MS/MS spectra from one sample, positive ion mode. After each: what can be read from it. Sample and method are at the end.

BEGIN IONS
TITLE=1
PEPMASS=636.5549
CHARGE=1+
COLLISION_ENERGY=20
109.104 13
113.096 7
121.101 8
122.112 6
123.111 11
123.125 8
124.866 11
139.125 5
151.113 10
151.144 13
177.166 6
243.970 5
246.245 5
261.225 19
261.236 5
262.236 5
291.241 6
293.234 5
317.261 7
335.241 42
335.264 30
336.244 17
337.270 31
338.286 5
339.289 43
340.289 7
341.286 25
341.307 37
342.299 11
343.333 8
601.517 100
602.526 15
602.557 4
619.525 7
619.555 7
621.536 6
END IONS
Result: Ion formula C39H74NO5+; adduct and structure open. Class: Glycerolipids. Confidence 0.91. RT = 5.2 min.
Peak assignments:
619.525: C39H71O5+ (NH3 lost)
601.517: C39H69O4+ (H2O + NH3 lost)
343.333: C25H43+
342.299: C20H40NO3+
341.307: C21H41O3+
341.286: C24H37O+
339.289: C21H39O3+
338.286: C24H36N+
337.270: C21H37O3+
293.234: C15H33O5+
262.236: C14H32NO3+
246.245: C14H32NO2+
151.113: C10H15O+
113.096: C7H13O+

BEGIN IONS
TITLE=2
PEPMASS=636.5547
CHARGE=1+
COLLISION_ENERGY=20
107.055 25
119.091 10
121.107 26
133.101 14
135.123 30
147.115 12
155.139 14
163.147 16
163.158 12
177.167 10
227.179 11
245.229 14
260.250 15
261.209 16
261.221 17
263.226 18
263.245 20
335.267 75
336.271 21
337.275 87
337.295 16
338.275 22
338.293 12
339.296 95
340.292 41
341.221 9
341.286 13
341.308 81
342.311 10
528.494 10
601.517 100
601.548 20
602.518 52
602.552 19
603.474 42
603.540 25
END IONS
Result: Ion formula C39H74NO5+; adduct and structure open. Class: Glycerolipids. Confidence 0.94. RT = 5.2 min.
Peak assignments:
602.518: C38H68NO4+ (CH6O lost)
601.517: C39H69O4+ (H2O + NH3 lost)
528.494: C32H66NO4+
341.286: C24H37O+
337.275: C21H37O3+
261.221: C18H29O+
245.229: C18H29+
227.179: C17H23+
163.147: C12H19+
147.115: C11H15+
133.101: C10H13+

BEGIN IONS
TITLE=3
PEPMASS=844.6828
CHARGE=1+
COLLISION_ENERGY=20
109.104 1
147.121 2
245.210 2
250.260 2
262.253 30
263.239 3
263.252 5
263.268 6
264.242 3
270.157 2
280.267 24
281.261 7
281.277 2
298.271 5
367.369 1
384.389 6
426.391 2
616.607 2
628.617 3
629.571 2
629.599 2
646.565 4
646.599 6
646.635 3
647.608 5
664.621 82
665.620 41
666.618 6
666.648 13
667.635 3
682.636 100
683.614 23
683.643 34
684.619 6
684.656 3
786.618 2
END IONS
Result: C48H94NO10+; most likely C48H93NO10 as [M+H]+. No structure assigned. Confidence 0.94. RT = 5.3 min.
Peak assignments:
683.614: C42H83O6+
682.636: C42H84NO5+
666.648: C46H84NO+
666.618: C45H80NO2+
665.620: C46H81O2+
664.621: C42H82NO4+
647.608: C46H79O+
646.599: C38H80NO6+
262.253: C18H32N+

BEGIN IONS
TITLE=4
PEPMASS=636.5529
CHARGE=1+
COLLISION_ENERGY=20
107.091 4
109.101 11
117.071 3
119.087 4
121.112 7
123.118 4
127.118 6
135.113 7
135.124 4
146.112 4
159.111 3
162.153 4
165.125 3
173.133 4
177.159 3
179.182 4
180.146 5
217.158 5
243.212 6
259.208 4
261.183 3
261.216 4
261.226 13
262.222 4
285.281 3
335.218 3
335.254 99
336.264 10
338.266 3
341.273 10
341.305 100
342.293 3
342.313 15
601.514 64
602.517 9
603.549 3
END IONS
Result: Lipid: DG 18:0_18:3 (C39H70O5, [M+NH4]+). Double-bond positions are not determined. RT = 5.3 min.
Peak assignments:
601.514: C39H69O4+ (H2O + NH3 lost)
342.313: C24H40N+
341.305: C21H41O3+
243.212: C18H27+
217.158: C15H21O+
173.133: C13H17+
119.087: C9H11+
109.101: C8H13+

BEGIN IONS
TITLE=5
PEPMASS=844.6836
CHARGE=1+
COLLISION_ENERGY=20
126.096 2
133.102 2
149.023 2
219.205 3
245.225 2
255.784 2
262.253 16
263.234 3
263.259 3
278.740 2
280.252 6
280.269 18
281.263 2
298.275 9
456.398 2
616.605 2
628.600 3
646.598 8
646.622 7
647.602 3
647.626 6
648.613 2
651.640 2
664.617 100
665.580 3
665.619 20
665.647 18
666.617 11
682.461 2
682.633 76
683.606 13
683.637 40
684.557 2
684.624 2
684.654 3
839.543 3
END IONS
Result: C48H94NO10+; most likely C48H93NO10 as [M+H]+. No structure assigned. Confidence 0.94. RT = 5.3 min.
Peak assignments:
683.637: C46H83O3+
682.633: C42H84NO5+
666.617: C45H80NO2+
665.647: C43H85O4+
646.622: C46H80N+
646.598: C38H80NO6+
298.275: C18H36NO2+
262.253: C18H32N+

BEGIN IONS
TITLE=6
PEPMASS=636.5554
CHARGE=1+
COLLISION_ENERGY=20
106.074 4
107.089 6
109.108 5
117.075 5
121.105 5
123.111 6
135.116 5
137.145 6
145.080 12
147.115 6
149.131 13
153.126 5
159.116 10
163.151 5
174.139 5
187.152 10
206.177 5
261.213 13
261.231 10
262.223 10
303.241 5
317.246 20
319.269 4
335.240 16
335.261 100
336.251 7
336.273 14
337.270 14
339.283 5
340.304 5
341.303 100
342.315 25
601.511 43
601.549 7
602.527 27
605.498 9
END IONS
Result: Ion formula C39H74NO5+; adduct and structure open. Confidence 0.98. RT = 5.3 min.
Peak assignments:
342.315: C24H40N+
341.303: C21H41O3+
336.273: C17H38NO5+
336.251: C20H34NO3+
335.240: C24H31O+
317.246: C21H33O2+
206.177: C10H24NO3+
159.116: C12H15+
149.131: C11H17+

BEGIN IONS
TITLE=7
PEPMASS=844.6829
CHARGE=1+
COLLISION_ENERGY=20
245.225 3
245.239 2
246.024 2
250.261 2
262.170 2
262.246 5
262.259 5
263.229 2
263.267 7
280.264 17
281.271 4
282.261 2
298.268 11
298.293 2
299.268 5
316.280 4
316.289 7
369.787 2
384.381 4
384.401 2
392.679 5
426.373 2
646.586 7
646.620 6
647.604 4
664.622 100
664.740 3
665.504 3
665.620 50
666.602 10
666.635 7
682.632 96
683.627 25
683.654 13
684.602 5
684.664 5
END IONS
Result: C48H94NO10+; most likely C48H93NO10 as [M+H]+. No structure assigned. Confidence 0.94. RT = 5.3 min.
Peak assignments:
684.664: C46H86NO2+
683.654: C43H87O5+
683.627: C46H83O3+
682.632: C42H84NO5+
666.635: C42H84NO4+
666.602: C41H80NO5+
665.620: C46H81O2+
664.622: C42H82NO4+
646.620: C42H80NO3+
280.264: C18H34NO+

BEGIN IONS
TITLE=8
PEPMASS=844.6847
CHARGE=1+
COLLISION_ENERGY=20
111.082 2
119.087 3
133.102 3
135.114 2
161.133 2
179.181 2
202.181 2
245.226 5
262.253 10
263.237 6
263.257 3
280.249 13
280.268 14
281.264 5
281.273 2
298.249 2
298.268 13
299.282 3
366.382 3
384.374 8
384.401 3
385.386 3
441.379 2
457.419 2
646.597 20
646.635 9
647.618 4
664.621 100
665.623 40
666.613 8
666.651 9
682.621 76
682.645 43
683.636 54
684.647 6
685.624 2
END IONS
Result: C48H94NO10+; most likely C48H93NO10 as [M+H]+. No structure assigned. Class: Sphingolipids. Confidence 0.91. RT = 5.3 min.
Peak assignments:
683.636: C46H83O3+
682.645: C46H84NO2+
666.651: C46H84NO+
666.613: C45H80NO2+
664.621: C42H82NO4+
646.635: C46H80N+
646.597: C38H80NO6+
263.237: C18H31O+
262.253: C18H32N+
245.226: C18H29+

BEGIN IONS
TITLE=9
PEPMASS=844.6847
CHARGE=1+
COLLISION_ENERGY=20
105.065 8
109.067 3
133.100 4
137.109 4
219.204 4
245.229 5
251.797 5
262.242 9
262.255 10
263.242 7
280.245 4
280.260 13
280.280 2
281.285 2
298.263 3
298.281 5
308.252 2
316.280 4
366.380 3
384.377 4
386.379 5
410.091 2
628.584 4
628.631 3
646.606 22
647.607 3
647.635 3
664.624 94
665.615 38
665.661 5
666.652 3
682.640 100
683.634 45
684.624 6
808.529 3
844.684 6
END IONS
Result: C48H94NO10+; most likely C48H93NO10 as [M+H]+. No structure assigned. Confidence 0.93. RT = 5.3 min.
Peak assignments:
844.684: precursor
684.624: C45H82NO3+
683.634: C46H83O3+
682.640: C42H84NO5+
665.661: C47H85O+
664.624: C42H82NO4+
386.379: C27H48N+
262.255: C18H32N+
245.229: C18H29+

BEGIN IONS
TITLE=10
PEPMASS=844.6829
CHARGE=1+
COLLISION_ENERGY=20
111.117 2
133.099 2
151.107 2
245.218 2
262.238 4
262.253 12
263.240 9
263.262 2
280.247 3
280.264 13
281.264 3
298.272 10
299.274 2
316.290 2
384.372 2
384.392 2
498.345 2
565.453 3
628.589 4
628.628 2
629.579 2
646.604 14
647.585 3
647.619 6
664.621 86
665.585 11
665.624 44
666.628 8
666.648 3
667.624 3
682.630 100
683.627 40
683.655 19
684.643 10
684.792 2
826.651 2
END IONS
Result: C48H94NO10+; most likely C48H93NO10 as [M+H]+. No structure assigned. Confidence 0.96. RT = 5.3 min.
Peak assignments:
683.655: C43H87O5+
683.627: C46H83O3+
682.630: C42H84NO5+
665.624: C46H81O2+
665.585: C45H77O3+
664.621: C42H82NO4+
298.272: C18H36NO2+
280.264: C18H34NO+
263.240: C18H31O+
262.253: C18H32N+

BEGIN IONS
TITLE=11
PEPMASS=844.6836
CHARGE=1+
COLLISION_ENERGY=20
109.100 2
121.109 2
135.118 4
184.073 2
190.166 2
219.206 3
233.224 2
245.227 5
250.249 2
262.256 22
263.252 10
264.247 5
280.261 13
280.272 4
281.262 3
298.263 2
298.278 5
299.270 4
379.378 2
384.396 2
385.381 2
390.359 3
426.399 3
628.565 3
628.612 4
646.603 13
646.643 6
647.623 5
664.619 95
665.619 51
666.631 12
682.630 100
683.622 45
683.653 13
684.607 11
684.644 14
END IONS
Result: C48H94NO10+; most likely C48H93NO10 as [M+H]+. No structure assigned. Confidence 0.92. RT = 5.3 min.
Peak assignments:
683.653: C43H87O5+
683.622: C42H83O6+
682.630: C42H84NO5+
665.619: C46H81O2+
664.619: C42H82NO4+
646.603: C38H80NO6+
280.261: C18H34NO+
262.256: C18H32N+
245.227: C18H29+

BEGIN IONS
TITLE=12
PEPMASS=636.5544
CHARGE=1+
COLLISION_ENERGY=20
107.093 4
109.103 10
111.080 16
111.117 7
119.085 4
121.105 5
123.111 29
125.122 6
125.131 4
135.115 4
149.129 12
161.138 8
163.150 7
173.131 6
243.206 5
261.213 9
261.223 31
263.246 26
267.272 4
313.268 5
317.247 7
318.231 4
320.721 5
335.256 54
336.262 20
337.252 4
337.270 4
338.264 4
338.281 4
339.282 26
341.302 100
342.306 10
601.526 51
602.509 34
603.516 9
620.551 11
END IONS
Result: Ion formula C39H74NO5+; adduct and structure open. Confidence 0.91. RT = 5.2 min.
Peak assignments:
602.509: C38H68NO4+ (CH6O lost)
601.526: C39H69O4+ (H2O + NH3 lost)
341.302: C21H41O3+
337.252: C24H33O+
335.256: C21H35O3+
317.247: C21H33O2+
261.223: C18H29O+
173.131: C13H17+
163.150: C12H19+
125.131: C9H17+
119.085: C9H11+
111.117: C8H15+
111.080: C7H11O+

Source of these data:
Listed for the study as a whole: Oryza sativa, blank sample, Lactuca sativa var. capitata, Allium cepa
Acquired on: Waters Xevo G2 Q-Tof
This injection: organism: Actinidia deliciosa; tissue: fruit storage parenchyma(fruit flesh)
Title: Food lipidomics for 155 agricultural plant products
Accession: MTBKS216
